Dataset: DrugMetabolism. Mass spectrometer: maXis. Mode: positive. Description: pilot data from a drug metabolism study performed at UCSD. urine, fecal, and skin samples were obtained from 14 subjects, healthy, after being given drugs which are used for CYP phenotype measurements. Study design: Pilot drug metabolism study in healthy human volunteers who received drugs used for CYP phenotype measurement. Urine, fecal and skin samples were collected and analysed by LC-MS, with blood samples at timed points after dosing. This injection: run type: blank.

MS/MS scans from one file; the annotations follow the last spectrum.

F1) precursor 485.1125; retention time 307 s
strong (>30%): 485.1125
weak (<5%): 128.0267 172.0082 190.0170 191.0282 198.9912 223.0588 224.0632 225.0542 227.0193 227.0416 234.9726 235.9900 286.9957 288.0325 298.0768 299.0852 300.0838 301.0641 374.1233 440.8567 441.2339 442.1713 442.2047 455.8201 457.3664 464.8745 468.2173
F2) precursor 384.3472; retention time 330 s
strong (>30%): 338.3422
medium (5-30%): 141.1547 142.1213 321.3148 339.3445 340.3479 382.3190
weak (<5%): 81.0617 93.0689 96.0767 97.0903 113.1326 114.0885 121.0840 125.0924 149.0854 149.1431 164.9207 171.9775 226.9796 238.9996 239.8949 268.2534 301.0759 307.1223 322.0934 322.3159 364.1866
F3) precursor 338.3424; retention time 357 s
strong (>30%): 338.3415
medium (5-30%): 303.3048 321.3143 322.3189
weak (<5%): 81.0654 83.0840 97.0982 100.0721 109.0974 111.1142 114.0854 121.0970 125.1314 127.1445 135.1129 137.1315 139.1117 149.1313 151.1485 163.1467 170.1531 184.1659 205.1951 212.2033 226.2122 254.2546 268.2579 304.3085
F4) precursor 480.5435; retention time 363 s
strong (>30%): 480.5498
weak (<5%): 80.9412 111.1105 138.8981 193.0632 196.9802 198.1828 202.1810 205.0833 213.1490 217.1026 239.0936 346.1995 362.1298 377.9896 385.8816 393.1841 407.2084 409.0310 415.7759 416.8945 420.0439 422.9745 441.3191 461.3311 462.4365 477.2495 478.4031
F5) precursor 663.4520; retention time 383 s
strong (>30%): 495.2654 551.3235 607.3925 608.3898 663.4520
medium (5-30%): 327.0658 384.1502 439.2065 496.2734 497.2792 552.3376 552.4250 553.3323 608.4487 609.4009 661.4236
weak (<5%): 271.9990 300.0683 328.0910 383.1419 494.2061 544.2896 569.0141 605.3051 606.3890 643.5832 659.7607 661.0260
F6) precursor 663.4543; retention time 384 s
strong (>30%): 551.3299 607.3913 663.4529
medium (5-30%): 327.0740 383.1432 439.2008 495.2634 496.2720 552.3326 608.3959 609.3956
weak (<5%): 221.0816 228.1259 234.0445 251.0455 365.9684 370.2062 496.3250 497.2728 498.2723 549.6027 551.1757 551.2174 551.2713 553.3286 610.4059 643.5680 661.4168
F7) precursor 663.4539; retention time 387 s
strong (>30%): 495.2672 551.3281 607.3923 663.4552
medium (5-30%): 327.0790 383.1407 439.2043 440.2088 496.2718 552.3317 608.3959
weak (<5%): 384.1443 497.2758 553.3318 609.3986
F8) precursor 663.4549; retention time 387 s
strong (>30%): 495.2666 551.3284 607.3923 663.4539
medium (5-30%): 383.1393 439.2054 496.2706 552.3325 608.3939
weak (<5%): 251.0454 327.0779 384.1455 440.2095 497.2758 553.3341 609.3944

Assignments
F1 (485.1125): Composition C23H21F3N2NaO3S+; not identified further. Another ion of the same compound would help confirm this.
F2 (384.3472): Composition C23H46NO3+; not identified further.
F3 (338.3424): Composition C22H44NO+; not identified further. Class: Fatty Acyls.
F4 (480.5435): Unknown.
F5 (663.4520): Formula C42H63O4P, ion [M+H]+. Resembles Tris(2,4-di-tert-butylphenyl)phosphate (c1c(C(C)(C)C)ccc(OP(=O)(Oc2ccc(C(C)(C)C)cc2C(C)(C)C)Oc2ccc(C(C)(C)C)cc2C(C)(C)C)c1C(C)(C)C) but not peak for peak; possibly an isomer. Belongs to Organic acids and derivatives > Organic phosphoric acids and derivatives.
F6 (663.4543): [M+H]+, C42H63O4P, CC(C)(C)c1ccc(OP(=O)(Oc2ccc(C(C)(C)C)cc2C(C)(C)C)Oc2ccc(C(C)(C)C)cc2C(C)(C)C)c(C(C)(C)C)c1, Tris(2,4-di-tert-butylphenyl)phosphate [level 2]
F7 (663.4539): Putatively Tris(2,4-di-tert-butylphenyl)phosphate (C42H63O4P, [M+H]+): CC(C)(C)c1ccc(OP(=O)(Oc2ccc(C(C)(C)C)cc2C(C)(C)C)Oc2ccc(C(C)(C)C)cc2C(C)(C)C)c(C(C)(C)C)c1
F8 (663.4549): Level 2: Tris(2,4-di-tert-butylphenyl)phosphate | C42H63O4P | [M+H]+ | C(C)(C)(C)c1cc(C(C)(C)C)ccc1OP(=O)(Oc1ccc(C(C)(C)C)cc1C(C)(C)C)Oc1ccc(C(C)(C)C)cc1C(C)(C)C
